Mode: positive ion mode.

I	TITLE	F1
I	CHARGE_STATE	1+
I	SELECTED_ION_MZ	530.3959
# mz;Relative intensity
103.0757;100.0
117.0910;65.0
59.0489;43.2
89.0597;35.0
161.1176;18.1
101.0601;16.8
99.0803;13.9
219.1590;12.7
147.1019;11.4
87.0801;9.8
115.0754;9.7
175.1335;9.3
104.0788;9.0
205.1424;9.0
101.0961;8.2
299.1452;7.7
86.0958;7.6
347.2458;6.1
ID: C25H56NO10+; most likely C25H52O10 as [M+NH4]+. No structure assigned. Elutes at 1439 s.
Assigned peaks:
  m/z 219.1590 C11H23O4+
  m/z 205.1424 C10H21O4+
  m/z 175.1335 C9H19O3+
  m/z 161.1176 C8H17O3+
  m/z 147.1019 C7H15O3+
  m/z 117.0910 C6H13O2+
  m/z 115.0754 C6H11O2+
  m/z 103.0757 C5H11O2+
  m/z 101.0961 C6H13O+
  m/z 101.0601 C5H9O2+
  m/z 99.0803 C6H11O+
  m/z 89.0597 C4H9O2+
  m/z 87.0801 C5H11O+
  m/z 59.0489 C3H7O+
Possible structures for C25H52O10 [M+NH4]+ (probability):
  CC(CO)OCC(C)OCC(C)OCC(C)OCC(C)OCC(C)OCC(C)OCCOCCO (in silico), p=0.13
  not listed, p=0.87

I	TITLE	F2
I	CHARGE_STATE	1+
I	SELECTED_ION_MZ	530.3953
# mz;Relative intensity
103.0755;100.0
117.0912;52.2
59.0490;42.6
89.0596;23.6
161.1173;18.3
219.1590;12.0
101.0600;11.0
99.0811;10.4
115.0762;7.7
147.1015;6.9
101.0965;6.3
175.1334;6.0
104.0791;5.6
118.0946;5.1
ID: C25H56NO10+; most likely C25H52O10 as [M+NH4]+. No structure assigned. Likely class: Organooxygen compounds. Elutes at 1445 s.
Assigned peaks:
  m/z 219.1590 C11H23O4+
  m/z 175.1334 C9H19O3+
  m/z 161.1173 C8H17O3+
  m/z 147.1015 C7H15O3+
  m/z 117.0912 C6H13O2+
  m/z 115.0762 C6H11O2+
  m/z 103.0755 C5H11O2+
  m/z 101.0965 C6H13O+
  m/z 101.0600 C5H9O2+
  m/z 99.0811 C6H11O+
  m/z 89.0596 C4H9O2+
  m/z 59.0490 C3H7O+
Possible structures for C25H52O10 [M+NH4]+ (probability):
  CC(CO)OCC(C)OCC(C)OCC(C)OCC(C)OCC(C)OCC(C)OCCOCCO (in silico), p=0.13
  not listed, p=0.87

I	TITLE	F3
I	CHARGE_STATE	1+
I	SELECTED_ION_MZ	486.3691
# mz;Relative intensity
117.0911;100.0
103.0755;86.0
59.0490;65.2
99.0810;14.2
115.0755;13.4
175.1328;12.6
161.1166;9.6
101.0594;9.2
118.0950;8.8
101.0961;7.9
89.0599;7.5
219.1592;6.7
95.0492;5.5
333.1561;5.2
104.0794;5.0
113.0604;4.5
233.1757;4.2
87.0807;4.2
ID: C23H52NO9+; most likely C23H48O9 as [M+NH4]+. No structure assigned. Elutes at 1447 s.
Assigned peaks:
  m/z 233.1757 C12H25O4+
  m/z 219.1592 C11H23O4+
  m/z 175.1328 C9H19O3+
  m/z 161.1166 C8H17O3+
  m/z 117.0911 C6H13O2+
  m/z 115.0755 C6H11O2+
  m/z 113.0604 C6H9O2+
  m/z 103.0755 C5H11O2+
  m/z 101.0961 C6H13O+
  m/z 101.0594 C5H9O2+
  m/z 99.0810 C6H11O+
  m/z 95.0492 C6H7O+
  m/z 89.0599 C4H9O2+
  m/z 87.0807 C5H11O+
  m/z 59.0490 C3H7O+
Possible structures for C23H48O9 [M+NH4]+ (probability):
  CC(O)COC(C)COC(C)COC(C)COC(C)COC(C)COC(C)COCCO (in silico), p=0.09
  CC(CO)OCC(C)OCC(C)OCC(C)OCC(C)OCC(C)OCC(C)OCCO (in silico), p=0.03
  not listed, p=0.88

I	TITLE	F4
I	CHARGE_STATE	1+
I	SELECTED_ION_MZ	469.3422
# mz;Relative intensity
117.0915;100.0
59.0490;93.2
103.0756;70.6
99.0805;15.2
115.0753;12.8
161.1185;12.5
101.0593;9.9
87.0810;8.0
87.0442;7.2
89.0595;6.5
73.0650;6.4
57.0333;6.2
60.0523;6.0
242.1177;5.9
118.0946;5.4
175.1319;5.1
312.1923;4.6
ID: C23H49O9+; most likely C23H48O9 as [M+H]+. No structure assigned. Elutes at 1448 s.
Assigned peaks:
  m/z 175.1319 C9H19O3+
  m/z 117.0915 C6H13O2+
  m/z 115.0753 C6H11O2+
  m/z 103.0756 C5H11O2+
  m/z 101.0593 C5H9O2+
  m/z 99.0805 C6H11O+
  m/z 89.0595 C4H9O2+
  m/z 87.0810 C5H11O+
  m/z 87.0442 C4H7O2+
  m/z 73.0650 C4H9O+
  m/z 59.0490 C3H7O+
  m/z 57.0333 C3H5O+

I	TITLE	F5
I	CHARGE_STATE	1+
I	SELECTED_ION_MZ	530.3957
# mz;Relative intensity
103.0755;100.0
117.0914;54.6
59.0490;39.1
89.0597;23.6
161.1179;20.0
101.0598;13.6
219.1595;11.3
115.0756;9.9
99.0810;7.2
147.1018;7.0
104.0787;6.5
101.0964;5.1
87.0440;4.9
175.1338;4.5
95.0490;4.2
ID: C25H56NO10+; most likely C25H52O10 as [M+NH4]+. No structure assigned. Elutes at 1448 s.
Assigned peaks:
  m/z 219.1595 C11H23O4+
  m/z 175.1338 C9H19O3+
  m/z 161.1179 C8H17O3+
  m/z 147.1018 C7H15O3+
  m/z 117.0914 C6H13O2+
  m/z 115.0756 C6H11O2+
  m/z 103.0755 C5H11O2+
  m/z 101.0964 C6H13O+
  m/z 101.0598 C5H9O2+
  m/z 99.0810 C6H11O+
  m/z 95.0490 C6H7O+
  m/z 89.0597 C4H9O2+
  m/z 87.0440 C4H7O2+
  m/z 59.0490 C3H7O+
Possible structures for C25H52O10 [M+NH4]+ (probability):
  CC(CO)OCC(C)OCC(C)OCC(C)OCC(C)OCC(C)OCC(C)OCCOCCO (in silico), p=0.13
  not listed, p=0.87

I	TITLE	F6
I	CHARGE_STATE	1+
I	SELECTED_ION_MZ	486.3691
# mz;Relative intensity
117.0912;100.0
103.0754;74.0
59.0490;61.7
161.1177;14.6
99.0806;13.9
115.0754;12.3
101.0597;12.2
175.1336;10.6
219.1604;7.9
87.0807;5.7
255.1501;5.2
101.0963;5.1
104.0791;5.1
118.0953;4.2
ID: C23H52NO9+; most likely C23H48O9 as [M+NH4]+. No structure assigned. Elutes at 1449 s.
Assigned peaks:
  m/z 219.1604 C11H23O4+
  m/z 175.1336 C9H19O3+
  m/z 161.1177 C8H17O3+
  m/z 117.0912 C6H13O2+
  m/z 115.0754 C6H11O2+
  m/z 103.0754 C5H11O2+
  m/z 101.0963 C6H13O+
  m/z 101.0597 C5H9O2+
  m/z 99.0806 C6H11O+
  m/z 87.0807 C5H11O+
  m/z 59.0490 C3H7O+
Possible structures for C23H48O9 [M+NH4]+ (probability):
  CC(O)COC(C)COC(C)COC(C)COC(C)COC(C)COC(C)COCCO (in silico), p=0.09
  CC(CO)OCC(C)OCC(C)OCC(C)OCC(C)OCC(C)OCC(C)OCCO (in silico), p=0.03
  not listed, p=0.88

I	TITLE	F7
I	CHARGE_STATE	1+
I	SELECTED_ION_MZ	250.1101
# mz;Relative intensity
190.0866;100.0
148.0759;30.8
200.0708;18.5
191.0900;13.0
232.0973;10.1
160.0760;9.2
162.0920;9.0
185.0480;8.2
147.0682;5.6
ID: C13H16NO4+; most likely C13H15NO4 as [M+H]+. No structure assigned. Elutes at 1465 s.
Assigned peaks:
  m/z 232.0973 C13H14NO3+ loss of H2O
  m/z 200.0708 C12H10NO2+ loss of CH6O2
  m/z 190.0866 C11H12NO2+ loss of C2H4O2
  m/z 162.0920 C10H12NO+ loss of C3H4O3
  m/z 160.0760 C10H10NO+ loss of C3H6O3
  m/z 148.0759 C9H10NO+
Possible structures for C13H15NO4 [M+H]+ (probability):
  COC(=O)C(O)Cc1c[nH]c2ccc(OC)cc12 (in silico), p=0.09
  methyl 2-hydroxy-3-(4-methoxy-1H-indol-3-yl)propanoate, COC(=O)C(O)Cc1c[nH]c2cccc(OC)c12, p=0.08
  not listed, p=0.83

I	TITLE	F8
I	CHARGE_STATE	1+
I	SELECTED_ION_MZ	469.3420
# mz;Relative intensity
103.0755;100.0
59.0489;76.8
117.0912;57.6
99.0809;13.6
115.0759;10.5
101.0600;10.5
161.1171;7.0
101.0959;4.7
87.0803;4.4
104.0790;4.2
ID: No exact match. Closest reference: PPG (8), CC(O)COC(C)COC(C)COC(C)COC(C)COC(C)COC(C)COC(C)CO ([M+H]+ 483.3528), shifted by -14.0157 (-CH2). Formula C23H48O9, [M+H]+. The scaffold is a hypothesis. Elutes at 1467 s.
Assigned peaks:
  m/z 161.1171 C8H17O3+
  m/z 117.0912 C6H13O2+
  m/z 115.0759 C6H11O2+
  m/z 103.0755 C5H11O2+
  m/z 101.0959 C6H13O+
  m/z 101.0600 C5H9O2+
  m/z 99.0809 C6H11O+
  m/z 87.0803 C5H11O+
  m/z 59.0489 C3H7O+

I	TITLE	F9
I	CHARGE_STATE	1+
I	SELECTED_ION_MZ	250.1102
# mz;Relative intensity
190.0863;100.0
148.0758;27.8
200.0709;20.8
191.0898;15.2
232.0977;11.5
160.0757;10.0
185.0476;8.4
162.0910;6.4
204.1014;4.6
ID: C13H16NO4+; most likely C13H15NO4 as [M+H]+. No structure assigned. Elutes at 1468 s.
Assigned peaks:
  m/z 232.0977 C13H14NO3+ loss of H2O
  m/z 204.1014 C12H14NO2+ loss of CH2O2
  m/z 200.0709 C12H10NO2+ loss of CH6O2
  m/z 190.0863 C11H12NO2+ loss of C2H4O2
  m/z 162.0910 C10H12NO+ loss of C3H4O3
  m/z 160.0757 C10H10NO+ loss of C3H6O3
  m/z 148.0758 C9H10NO+
Possible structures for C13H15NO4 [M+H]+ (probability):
  COC(=O)C(O)Cc1c[nH]c2ccc(OC)cc12 (in silico), p=0.09
  methyl 2-hydroxy-3-(4-methoxy-1H-indol-3-yl)propanoate, COC(=O)C(O)Cc1c[nH]c2cccc(OC)c12, p=0.08
  not listed, p=0.83

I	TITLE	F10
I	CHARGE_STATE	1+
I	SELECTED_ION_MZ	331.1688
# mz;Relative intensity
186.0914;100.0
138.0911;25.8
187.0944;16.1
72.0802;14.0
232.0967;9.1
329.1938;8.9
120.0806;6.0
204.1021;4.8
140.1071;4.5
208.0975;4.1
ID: Composition C18H23N2O4+; not identified further. Elutes at 1471 s.
Assigned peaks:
  m/z 232.0967 C13H14NO3+ loss of C5H9NO
  m/z 208.0975 C11H14NO3+
  m/z 204.1021 C12H14NO2+
  m/z 186.0914 C12H12NO+
  m/z 140.1071 C8H14NO+
  m/z 138.0911 C8H12NO+
  m/z 120.0806 C8H10N+
  m/z 72.0802 C4H10N+

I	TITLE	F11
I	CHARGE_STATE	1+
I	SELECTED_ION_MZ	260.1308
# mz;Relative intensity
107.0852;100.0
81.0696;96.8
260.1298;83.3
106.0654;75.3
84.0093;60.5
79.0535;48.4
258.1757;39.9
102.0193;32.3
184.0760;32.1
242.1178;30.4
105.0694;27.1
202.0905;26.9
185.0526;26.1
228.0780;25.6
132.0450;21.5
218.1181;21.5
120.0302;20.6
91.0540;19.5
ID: Level 4: C15H18NO3+. Elutes at 1478 s.
Assigned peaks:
  m/z 260.1298 C15H18NO3+ precursor
  m/z 242.1178 C15H16NO2+ loss of H2O
  m/z 228.0780 C14H12O3+•
  m/z 218.1181 C13H16NO2+ loss of C2H2O
  m/z 184.0760 C12H10NO+ loss of C3H8O2
  m/z 132.0450 C8H6NO+
  m/z 107.0852 C8H11+
  m/z 106.0654 C7H8N+
  m/z 105.0694 C8H9+
  m/z 102.0193 C3H4NO3+
  m/z 91.0540 C7H7+
  m/z 81.0696 C6H9+
  m/z 79.0535 C6H7+

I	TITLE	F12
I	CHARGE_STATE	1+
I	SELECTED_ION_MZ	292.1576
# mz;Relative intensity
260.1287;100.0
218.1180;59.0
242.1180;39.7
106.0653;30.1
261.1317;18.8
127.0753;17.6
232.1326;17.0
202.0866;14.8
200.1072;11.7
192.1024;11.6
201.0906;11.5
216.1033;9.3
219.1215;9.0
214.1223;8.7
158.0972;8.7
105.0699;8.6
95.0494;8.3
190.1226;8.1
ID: C16H22NO4+; most likely C16H21NO4 as [M+H]+. No structure assigned. Elutes at 1479 s.
Assigned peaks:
  m/z 260.1287 C15H18NO3+ loss of CH4O
  m/z 242.1180 C15H16NO2+ loss of CH6O2
  m/z 232.1326 C14H18NO2+ loss of C2H4O2
  m/z 218.1180 C13H16NO2+ loss of C3H6O2
  m/z 216.1033 C13H14NO2+ loss of C3H8O2
  m/z 214.1223 C14H16NO+ loss of C2H6O3
  m/z 202.0866 C12H12NO2+ loss of C4H10O2
  m/z 201.0906 C13H13O2+ loss of C3H9NO2
  m/z 200.1072 C13H14NO+ loss of C3H8O3
  m/z 192.1024 C11H14NO2+
  m/z 190.1226 C12H16NO+
  m/z 158.0972 C11H12N+
  m/z 127.0753 C7H11O2+
  m/z 106.0653 C7H8N+
  m/z 105.0699 C8H9+
  m/z 95.0494 C6H7O+

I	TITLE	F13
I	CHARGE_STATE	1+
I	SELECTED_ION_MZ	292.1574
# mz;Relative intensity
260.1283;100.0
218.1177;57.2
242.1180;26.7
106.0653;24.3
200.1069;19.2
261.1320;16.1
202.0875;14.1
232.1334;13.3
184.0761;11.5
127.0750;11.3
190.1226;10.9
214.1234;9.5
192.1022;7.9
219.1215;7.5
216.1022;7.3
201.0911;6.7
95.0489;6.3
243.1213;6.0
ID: C16H22NO4+; most likely C16H21NO4 as [M+H]+. No structure assigned. Elutes at 1480 s.
Assigned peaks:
  m/z 260.1283 C15H18NO3+ loss of CH4O
  m/z 242.1180 C15H16NO2+ loss of CH6O2
  m/z 232.1334 C14H18NO2+ loss of C2H4O2
  m/z 218.1177 C13H16NO2+ loss of C3H6O2
  m/z 216.1022 C13H14NO2+ loss of C3H8O2
  m/z 214.1234 C14H16NO+ loss of C2H6O3
  m/z 202.0875 C12H12NO2+ loss of C4H10O2
  m/z 201.0911 C13H13O2+ loss of C3H9NO2
  m/z 200.1069 C13H14NO+ loss of C3H8O3
  m/z 192.1022 C11H14NO2+
  m/z 190.1226 C12H16NO+
  m/z 127.0750 C7H11O2+
  m/z 106.0653 C7H8N+
  m/z 95.0489 C6H7O+

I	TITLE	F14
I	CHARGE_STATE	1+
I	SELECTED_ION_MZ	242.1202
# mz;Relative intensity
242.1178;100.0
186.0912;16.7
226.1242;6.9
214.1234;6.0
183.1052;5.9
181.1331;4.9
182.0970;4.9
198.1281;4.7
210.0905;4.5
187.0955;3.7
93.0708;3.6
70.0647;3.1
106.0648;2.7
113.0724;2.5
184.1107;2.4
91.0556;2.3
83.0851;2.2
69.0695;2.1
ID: Composition C15H16NO2+; not identified further. Elutes at 1493 s.
Assigned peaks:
  m/z 242.1178 C15H16NO2+ precursor
  m/z 214.1234 C14H16NO+ loss of CO
  m/z 210.0905 C14H12NO+ loss of CH4O
  m/z 198.1281 C14H16N+ loss of CO2
  m/z 186.0912 C12H12NO+ loss of C3H4O
  m/z 183.1052 C13H13N+•
  m/z 182.0970 C13H12N+ loss of C2H4O2
  m/z 106.0648 C7H8N+
  m/z 93.0708 C7H9+
  m/z 83.0851 C6H11+
  m/z 70.0647 C4H8N+
  m/z 69.0695 C5H9+

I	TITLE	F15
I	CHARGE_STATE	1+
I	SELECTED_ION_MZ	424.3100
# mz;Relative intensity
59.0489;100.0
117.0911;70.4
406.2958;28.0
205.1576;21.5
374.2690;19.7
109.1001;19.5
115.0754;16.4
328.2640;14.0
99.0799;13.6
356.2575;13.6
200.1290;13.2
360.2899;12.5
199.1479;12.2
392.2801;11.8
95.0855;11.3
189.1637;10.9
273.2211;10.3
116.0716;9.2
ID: Tentative composition C24H42NO5+. Elutes at 1496 s.
Assigned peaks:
  m/z 406.2958 C24H40NO4+ loss of H2O
  m/z 392.2801 C23H38NO4+ loss of CH4O
  m/z 374.2690 C23H36NO3+ loss of CH6O2
  m/z 360.2899 C23H38NO2+ loss of CH2O2 + H2O
  m/z 356.2575 C23H34NO2+ loss of CH8O3
  m/z 328.2640 C22H34NO+ loss of C2H8O4
  m/z 273.2211 C19H29O+
  m/z 205.1576 C14H21O+
  m/z 200.1290 C10H18NO3+
  m/z 199.1479 C15H19+
  m/z 189.1637 C14H21+
  m/z 117.0911 C6H13O2+
  m/z 116.0716 C5H10NO2+
  m/z 115.0754 C6H11O2+
  m/z 109.1001 C8H13+
  m/z 99.0799 C6H11O+
  m/z 95.0855 C7H11+
  m/z 59.0489 C3H7O+

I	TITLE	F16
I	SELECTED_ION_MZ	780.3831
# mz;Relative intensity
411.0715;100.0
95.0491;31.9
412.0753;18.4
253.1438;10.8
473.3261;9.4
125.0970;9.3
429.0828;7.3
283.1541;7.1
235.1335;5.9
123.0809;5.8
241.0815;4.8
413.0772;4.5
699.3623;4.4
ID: Unassigned. Elutes at 1511 s.

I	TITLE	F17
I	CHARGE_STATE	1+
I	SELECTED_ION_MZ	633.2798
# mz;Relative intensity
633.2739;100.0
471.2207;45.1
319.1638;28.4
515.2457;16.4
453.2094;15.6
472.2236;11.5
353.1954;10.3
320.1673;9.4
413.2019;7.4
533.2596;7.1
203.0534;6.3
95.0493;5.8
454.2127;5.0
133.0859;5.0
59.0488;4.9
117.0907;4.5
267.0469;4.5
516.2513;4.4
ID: C27H46NaO15+; most likely C27H46O15 as [M+Na]+. No structure assigned. Elutes at 1536 s.
Assigned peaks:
  m/z 633.2739 C27H46NaO15+ precursor
  m/z 471.2207 C21H36NaO10+
  m/z 453.2094 C21H34NaO9+
  m/z 413.2019 C17H33O11+
  m/z 267.0469 C10H12NaO7+
  m/z 203.0534 C6H12NaO6+
  m/z 133.0859 C6H13O3+
  m/z 117.0907 C6H13O2+
  m/z 95.0493 C6H7O+
  m/z 59.0488 C3H7O+

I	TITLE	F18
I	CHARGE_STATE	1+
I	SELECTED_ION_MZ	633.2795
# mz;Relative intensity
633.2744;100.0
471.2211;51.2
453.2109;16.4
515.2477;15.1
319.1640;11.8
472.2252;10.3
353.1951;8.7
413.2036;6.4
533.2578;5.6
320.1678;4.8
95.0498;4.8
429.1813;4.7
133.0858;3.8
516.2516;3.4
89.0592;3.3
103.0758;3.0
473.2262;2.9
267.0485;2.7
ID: C27H46NaO15+; most likely C27H46O15 as [M+Na]+. No structure assigned. Elutes at 1539 s.
Assigned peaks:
  m/z 633.2744 C27H46NaO15+ precursor
  m/z 471.2211 C21H36NaO10+
  m/z 453.2109 C21H34NaO9+
  m/z 413.2036 C17H33O11+
  m/z 133.0858 C6H13O3+
  m/z 103.0758 C5H11O2+
  m/z 95.0498 C6H7O+
  m/z 89.0592 C4H9O2+

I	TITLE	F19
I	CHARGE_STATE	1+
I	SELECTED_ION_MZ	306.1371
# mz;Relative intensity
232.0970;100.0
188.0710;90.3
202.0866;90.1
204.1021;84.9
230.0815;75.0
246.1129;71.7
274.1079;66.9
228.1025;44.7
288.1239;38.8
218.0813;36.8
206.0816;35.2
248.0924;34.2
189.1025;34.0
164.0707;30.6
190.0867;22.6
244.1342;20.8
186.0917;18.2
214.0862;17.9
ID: C16H20NO5+; most likely C16H19NO5 as [M+H]+. No structure assigned. Elutes at 1547 s.
Assigned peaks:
  m/z 288.1239 C16H18NO4+ loss of H2O
  m/z 274.1079 C15H16NO4+ loss of CH4O
  m/z 248.0924 C13H14NO4+ loss of C3H6O
  m/z 246.1129 C14H16NO3+ loss of C2H4O2
  m/z 244.1342 C15H18NO2+ loss of CH2O3
  m/z 232.0970 C13H14NO3+ loss of C3H6O2
  m/z 230.0815 C13H12NO3+ loss of C3H8O2
  m/z 228.1025 C14H14NO2+ loss of C2H6O3
  m/z 218.0813 C12H12NO3+ loss of C4H8O2
  m/z 214.0862 C13H12NO2+ loss of C3H8O3
  m/z 206.0816 C11H12NO3+
  m/z 204.1021 C12H14NO2+
  m/z 202.0866 C12H12NO2+
  m/z 190.0867 C11H12NO2+
  m/z 188.0710 C11H10NO2+
  m/z 186.0917 C12H12NO+
  m/z 164.0707 C9H10NO2+

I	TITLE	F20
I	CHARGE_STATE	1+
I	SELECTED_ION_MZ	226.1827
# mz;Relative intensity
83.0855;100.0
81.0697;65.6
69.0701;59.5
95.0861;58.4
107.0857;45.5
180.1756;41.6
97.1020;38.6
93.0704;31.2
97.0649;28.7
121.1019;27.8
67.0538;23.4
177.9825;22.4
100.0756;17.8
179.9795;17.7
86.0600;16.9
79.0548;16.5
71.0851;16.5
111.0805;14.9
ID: Composition C13H24NO2+; not identified further. Elutes at 1548 s.
Assigned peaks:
  m/z 180.1756 C12H22N+ loss of CH2O2
  m/z 121.1019 C9H13+
  m/z 111.0805 C7H11O+
  m/z 107.0857 C8H11+
  m/z 100.0756 C5H10NO+
  m/z 97.1020 C7H13+
  m/z 97.0649 C6H9O+
  m/z 95.0861 C7H11+
  m/z 93.0704 C7H9+
  m/z 86.0600 C4H8NO+
  m/z 83.0855 C6H11+
  m/z 81.0697 C6H9+
  m/z 79.0548 C6H7+
  m/z 71.0851 C5H11+
  m/z 69.0701 C5H9+
  m/z 67.0538 C5H7+

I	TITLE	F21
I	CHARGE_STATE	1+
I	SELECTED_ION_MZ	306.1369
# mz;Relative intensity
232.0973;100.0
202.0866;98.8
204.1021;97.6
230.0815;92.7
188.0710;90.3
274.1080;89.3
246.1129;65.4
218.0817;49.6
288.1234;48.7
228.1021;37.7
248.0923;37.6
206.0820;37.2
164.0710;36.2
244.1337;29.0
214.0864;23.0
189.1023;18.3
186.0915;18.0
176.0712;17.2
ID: C16H20NO5+; most likely C16H19NO5 as [M+H]+. No structure assigned. Elutes at 1548 s.
Assigned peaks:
  m/z 288.1234 C16H18NO4+ loss of H2O
  m/z 274.1080 C15H16NO4+ loss of CH4O
  m/z 248.0923 C13H14NO4+ loss of C3H6O
  m/z 246.1129 C14H16NO3+ loss of C2H4O2
  m/z 244.1337 C15H18NO2+ loss of CH2O3
  m/z 232.0973 C13H14NO3+ loss of C3H6O2
  m/z 230.0815 C13H12NO3+ loss of C3H8O2
  m/z 228.1021 C14H14NO2+ loss of C2H6O3
  m/z 218.0817 C12H12NO3+ loss of C4H8O2
  m/z 214.0864 C13H12NO2+ loss of C3H8O3
  m/z 206.0820 C11H12NO3+
  m/z 204.1021 C12H14NO2+
  m/z 202.0866 C12H12NO2+
  m/z 188.0710 C11H10NO2+
  m/z 186.0915 C12H12NO+
  m/z 176.0712 C10H10NO2+
  m/z 164.0710 C9H10NO2+

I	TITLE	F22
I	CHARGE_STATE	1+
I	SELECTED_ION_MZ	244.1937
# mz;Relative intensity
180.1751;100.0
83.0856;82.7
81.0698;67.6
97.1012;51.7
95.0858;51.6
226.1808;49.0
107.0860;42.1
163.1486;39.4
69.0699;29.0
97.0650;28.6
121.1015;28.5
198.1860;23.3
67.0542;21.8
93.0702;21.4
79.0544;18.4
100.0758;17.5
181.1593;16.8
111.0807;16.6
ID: C13H26NO3+; most likely C13H25NO3 as [M+H]+. No structure assigned. Elutes at 1551 s.
Assigned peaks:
  m/z 226.1808 C13H24NO2+ loss of H2O
  m/z 198.1860 C12H24NO+ loss of CH2O2
  m/z 181.1593 C12H21O+ loss of CH5NO2
  m/z 180.1751 C12H22N+ loss of CH2O2 + H2O
  m/z 163.1486 C12H19+ loss of CH7NO3
  m/z 121.1015 C9H13+
  m/z 111.0807 C7H11O+
  m/z 107.0860 C8H11+
  m/z 100.0758 C5H10NO+
  m/z 97.1012 C7H13+
  m/z 97.0650 C6H9O+
  m/z 95.0858 C7H11+
  m/z 93.0702 C7H9+
  m/z 83.0856 C6H11+
  m/z 81.0698 C6H9+
  m/z 79.0544 C6H7+
  m/z 69.0699 C5H9+
  m/z 67.0542 C5H7+
Possible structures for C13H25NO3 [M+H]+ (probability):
  13-amino-13-oxotridecanoic acid, NC(=O)CCCCCCCCCCCC(=O)O (in silico), p=0.14
  not listed, p=0.86

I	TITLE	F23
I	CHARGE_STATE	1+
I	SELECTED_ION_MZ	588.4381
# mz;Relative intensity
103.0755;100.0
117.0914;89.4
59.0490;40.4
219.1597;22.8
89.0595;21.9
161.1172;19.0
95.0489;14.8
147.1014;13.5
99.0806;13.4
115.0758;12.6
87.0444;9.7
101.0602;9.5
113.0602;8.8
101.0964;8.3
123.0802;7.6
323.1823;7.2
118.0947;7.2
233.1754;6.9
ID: C28H62NO11+; most likely C28H58O11 as [M+NH4]+. No structure assigned. Likely class: Organooxygen compounds. Elutes at 1567 s.
Assigned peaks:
  m/z 233.1754 C12H25O4+
  m/z 219.1597 C11H23O4+
  m/z 161.1172 C8H17O3+
  m/z 147.1014 C7H15O3+
  m/z 123.0802 C8H11O+
  m/z 117.0914 C6H13O2+
  m/z 115.0758 C6H11O2+
  m/z 113.0602 C6H9O2+
  m/z 103.0755 C5H11O2+
  m/z 101.0964 C6H13O+
  m/z 101.0602 C5H9O2+
  m/z 99.0806 C6H11O+
  m/z 95.0489 C6H7O+
  m/z 89.0595 C4H9O2+
  m/z 87.0444 C4H7O2+
  m/z 59.0490 C3H7O+
Possible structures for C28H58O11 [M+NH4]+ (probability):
  CC(CO)OCC(C)OCC(C)OCC(C)OCC(C)OCC(C)OCC(C)OCC(C)OCCOCCO (in silico), p=0.15
  CC(O)COC(C)COC(C)COC(C)COC(C)COC(C)COC(C)COC(C)COCCOCCO (in silico), p=0.04
  COCC(O)COC(C)COC(C)COC(C)COC(C)COC(C)COC(C)COC(C)COC(C)CO, p=0.04
  not listed, p=0.77

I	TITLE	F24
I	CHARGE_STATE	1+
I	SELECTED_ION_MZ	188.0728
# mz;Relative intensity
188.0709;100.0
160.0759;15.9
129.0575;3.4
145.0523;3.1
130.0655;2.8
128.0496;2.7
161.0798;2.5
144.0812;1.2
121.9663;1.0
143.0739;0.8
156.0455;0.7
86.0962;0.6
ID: Composition C11H10NO2+; not identified further. Elutes at 1568 s.
Assigned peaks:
  m/z 188.0709 C11H10NO2+ precursor
  m/z 160.0759 C10H10NO+ loss of CO
  m/z 156.0455 C10H6NO+ loss of CH4O
  m/z 145.0523 C9H7NO+•
  m/z 144.0812 C10H10N+ loss of CO2
  m/z 130.0655 C9H8N+ loss of C2H2O2
  m/z 129.0575 C9H7N+•
  m/z 128.0496 C9H6N+ loss of C2H4O2

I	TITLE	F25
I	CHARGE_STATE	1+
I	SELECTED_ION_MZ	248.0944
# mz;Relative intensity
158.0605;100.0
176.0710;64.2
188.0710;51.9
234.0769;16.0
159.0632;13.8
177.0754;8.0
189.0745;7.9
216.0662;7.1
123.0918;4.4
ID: C13H14NO4+; most likely C13H13NO4 as [M+H]+. No structure assigned. Elutes at 1569 s.
Assigned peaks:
  m/z 234.0769 C12H12NO4+ loss of CH2
  m/z 216.0662 C12H10NO3+ loss of CH4O
  m/z 188.0710 C11H10NO2+ loss of C2H4O2
  m/z 176.0710 C10H10NO2+ loss of C3H4O2
  m/z 158.0605 C10H8NO+ loss of C3H6O3

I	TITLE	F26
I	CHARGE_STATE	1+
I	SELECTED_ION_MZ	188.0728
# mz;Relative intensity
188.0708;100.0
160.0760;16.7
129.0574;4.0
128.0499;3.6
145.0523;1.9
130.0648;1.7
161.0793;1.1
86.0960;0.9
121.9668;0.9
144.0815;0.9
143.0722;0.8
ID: Composition C11H10NO2+; not identified further. Elutes at 1570 s.
Assigned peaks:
  m/z 188.0708 C11H10NO2+ precursor
  m/z 160.0760 C10H10NO+ loss of CO
  m/z 145.0523 C9H7NO+•
  m/z 144.0815 C10H10N+ loss of CO2
  m/z 130.0648 C9H8N+ loss of C2H2O2
  m/z 129.0574 C9H7N+•
  m/z 128.0499 C9H6N+ loss of C2H4O2

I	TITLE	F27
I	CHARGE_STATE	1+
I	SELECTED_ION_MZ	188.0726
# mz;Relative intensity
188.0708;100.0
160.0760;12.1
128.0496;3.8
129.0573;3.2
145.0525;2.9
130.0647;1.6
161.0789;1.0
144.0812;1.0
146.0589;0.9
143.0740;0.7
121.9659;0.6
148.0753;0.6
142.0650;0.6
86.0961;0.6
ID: Composition C11H10NO2+; not identified further. Elutes at 1571 s.
Assigned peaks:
  m/z 188.0708 C11H10NO2+ precursor
  m/z 160.0760 C10H10NO+ loss of CO
  m/z 146.0589 C9H8NO+ loss of C2H2O
  m/z 145.0525 C9H7NO+•
  m/z 144.0812 C10H10N+ loss of CO2
  m/z 142.0650 C10H8N+ loss of CH2O2
  m/z 130.0647 C9H8N+ loss of C2H2O2
  m/z 129.0573 C9H7N+•
  m/z 128.0496 C9H6N+ loss of C2H4O2

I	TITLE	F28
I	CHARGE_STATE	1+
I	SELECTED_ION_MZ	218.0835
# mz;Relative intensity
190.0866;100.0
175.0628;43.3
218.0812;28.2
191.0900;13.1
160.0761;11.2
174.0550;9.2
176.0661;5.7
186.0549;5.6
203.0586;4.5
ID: Composition C12H12NO3+; not identified further. Elutes at 1576 s.
Assigned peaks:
  m/z 218.0812 C12H12NO3+ precursor
  m/z 190.0866 C11H12NO2+ loss of CO
  m/z 186.0549 C11H8NO2+ loss of CH4O
  m/z 175.0628 C10H9NO2+•
  m/z 174.0550 C10H8NO2+ loss of C2H4O
  m/z 160.0761 C10H10NO+ loss of C2H2O2

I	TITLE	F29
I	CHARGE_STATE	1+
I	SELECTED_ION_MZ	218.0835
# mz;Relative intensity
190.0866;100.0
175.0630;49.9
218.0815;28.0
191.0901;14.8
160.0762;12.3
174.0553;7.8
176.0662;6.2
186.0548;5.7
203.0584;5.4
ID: Composition C12H12NO3+; not identified further. Elutes at 1577 s.
Assigned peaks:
  m/z 218.0815 C12H12NO3+ precursor
  m/z 190.0866 C11H12NO2+ loss of CO
  m/z 186.0548 C11H8NO2+ loss of CH4O
  m/z 175.0630 C10H9NO2+•
  m/z 174.0553 C10H8NO2+ loss of C2H4O
  m/z 160.0762 C10H10NO+ loss of C2H2O2

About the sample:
Organism: Nocardia
Mass spectrometer: maXis
Preparation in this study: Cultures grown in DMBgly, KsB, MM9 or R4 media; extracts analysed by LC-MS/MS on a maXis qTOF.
Sample metadata: strain: IFM0406; medium: MM9
Dataset: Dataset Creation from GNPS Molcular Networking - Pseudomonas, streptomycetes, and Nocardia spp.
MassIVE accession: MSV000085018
